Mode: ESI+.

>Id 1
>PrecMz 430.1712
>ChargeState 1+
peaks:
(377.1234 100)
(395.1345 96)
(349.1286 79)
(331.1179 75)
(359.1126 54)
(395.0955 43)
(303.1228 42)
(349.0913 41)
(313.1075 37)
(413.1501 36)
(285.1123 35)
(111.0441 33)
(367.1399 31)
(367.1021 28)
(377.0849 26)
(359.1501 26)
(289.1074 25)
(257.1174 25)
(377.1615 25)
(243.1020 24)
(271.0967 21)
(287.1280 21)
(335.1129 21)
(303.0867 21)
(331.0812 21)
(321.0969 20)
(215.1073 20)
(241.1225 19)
Ion C19H28NO10+, likely [M+NH4]+ of C19H24O10; structure open. Estimated probability 0.99. Retention 3.3 min.
Assigned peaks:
111.0441 C6H7O2+
215.1073 C14H15O2+
241.1225 C16H17O2+
257.1174 C16H17O3+
271.0967 C16H15O4+
285.1123 C17H17O4+
287.1280 C17H19O4+
289.1074 C16H17O5+
303.0867 C16H15O6+
303.1228 C17H19O5+
313.1075 C18H17O5+
321.0969 C16H17O7+
331.0812 C17H15O7+
331.1179 C18H19O6+
335.1129 C17H19O7+
349.0913 C17H17O8+
349.1286 C18H21O7+
359.1126 C19H19O7+
367.1021 C17H19O9+
367.1399 C18H23O8+
377.1234 C19H21O8+
395.1345 C19H23O9+

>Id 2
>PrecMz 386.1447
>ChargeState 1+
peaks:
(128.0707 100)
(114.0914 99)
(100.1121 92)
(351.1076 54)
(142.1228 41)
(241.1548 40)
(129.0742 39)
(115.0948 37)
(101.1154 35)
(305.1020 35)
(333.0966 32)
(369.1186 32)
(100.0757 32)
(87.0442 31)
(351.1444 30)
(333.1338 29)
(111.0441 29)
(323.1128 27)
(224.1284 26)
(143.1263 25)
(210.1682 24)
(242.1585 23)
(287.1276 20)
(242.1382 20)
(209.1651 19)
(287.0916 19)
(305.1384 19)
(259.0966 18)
Ion formula C17H24NO9+; adduct and structure open. Estimated probability 0.96. Retention 3.3 min.
Assigned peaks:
87.0442 C4H7O2+
111.0441 C6H7O2+
224.1284 C12H18NO3+
242.1382 C12H20NO4+
259.0966 C15H15O4+
287.0916 C16H15O5+
305.1020 C16H17O6+
323.1128 C16H19O7+
333.0966 C17H17O7+
351.1076 C17H19O8+
369.1186 C17H21O9+

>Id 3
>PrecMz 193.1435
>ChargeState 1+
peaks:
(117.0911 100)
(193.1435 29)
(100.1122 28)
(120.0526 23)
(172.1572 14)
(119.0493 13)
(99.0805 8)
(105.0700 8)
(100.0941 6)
Ion C9H21O4+, likely [M+H]+ of C9H20O4; structure open. Estimated probability 0.96. Retention 3.4 min.
Assigned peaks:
99.0805 C6H11O+
105.0700 C8H9+
117.0911 C6H13O2+
193.1435 precursor

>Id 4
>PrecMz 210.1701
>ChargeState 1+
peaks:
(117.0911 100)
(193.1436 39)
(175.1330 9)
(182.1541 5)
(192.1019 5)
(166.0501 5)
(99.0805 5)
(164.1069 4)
Ion C9H24NO4+, likely [M+NH4]+ of C9H20O4; structure open. Likely class: Organooxygen compounds. Estimated probability 0.98. Retention 3.4 min.
Ranked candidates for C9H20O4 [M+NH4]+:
1-[2-(2-hydroxypropoxy)propoxy]propan-2-ol, CC(O)COCC(C)OCC(C)O, p=0.12
3-[3-(3-hydroxypropoxy)propoxy]propan-1-ol, OCCCOCCCOCCCO, p=0.08
other, p=0.80
Assigned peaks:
99.0805 C6H11O+
117.0911 C6H13O2+
175.1330 C9H19O3+
193.1436 C9H21O4+

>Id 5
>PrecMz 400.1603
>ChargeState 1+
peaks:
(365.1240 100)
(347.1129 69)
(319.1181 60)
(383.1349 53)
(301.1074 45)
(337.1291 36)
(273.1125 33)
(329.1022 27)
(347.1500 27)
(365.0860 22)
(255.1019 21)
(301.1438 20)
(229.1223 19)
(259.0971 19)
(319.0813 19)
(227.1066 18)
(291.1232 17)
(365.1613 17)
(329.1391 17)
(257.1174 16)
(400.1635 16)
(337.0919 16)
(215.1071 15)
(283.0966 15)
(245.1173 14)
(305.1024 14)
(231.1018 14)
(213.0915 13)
Ion formula C18H26NO9+; adduct and structure open. Estimated probability 1.00. Retention 3.4 min.
Assigned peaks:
213.0915 C14H13O2+
215.1071 C14H15O2+
227.1066 C15H15O2+
229.1223 C15H17O2+
231.1018 C14H15O3+
245.1173 C15H17O3+
255.1019 C16H15O3+
257.1174 C16H17O3+
259.0971 C15H15O4+
273.1125 C16H17O4+
283.0966 C17H15O4+
291.1232 C16H19O5+
301.1074 C17H17O5+
305.1024 C16H17O6+
319.0813 C16H15O7+
319.1181 C17H19O6+
329.1022 C18H17O6+
337.0919 C16H17O8+
337.1291 C17H21O7+
347.1129 C18H19O7+
365.1240 C18H21O8+
383.1349 C18H23O9+
400.1635 precursor

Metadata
Source given for the study: environmental samples
Instrument: Q Exactive
Study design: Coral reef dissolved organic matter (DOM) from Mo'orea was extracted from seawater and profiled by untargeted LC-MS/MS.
Setting: coral reef, Mo'orea
Material: seawater DOM (PPL extract)
Method: Q Exactive LC-MS/MS, PPL extract
Project: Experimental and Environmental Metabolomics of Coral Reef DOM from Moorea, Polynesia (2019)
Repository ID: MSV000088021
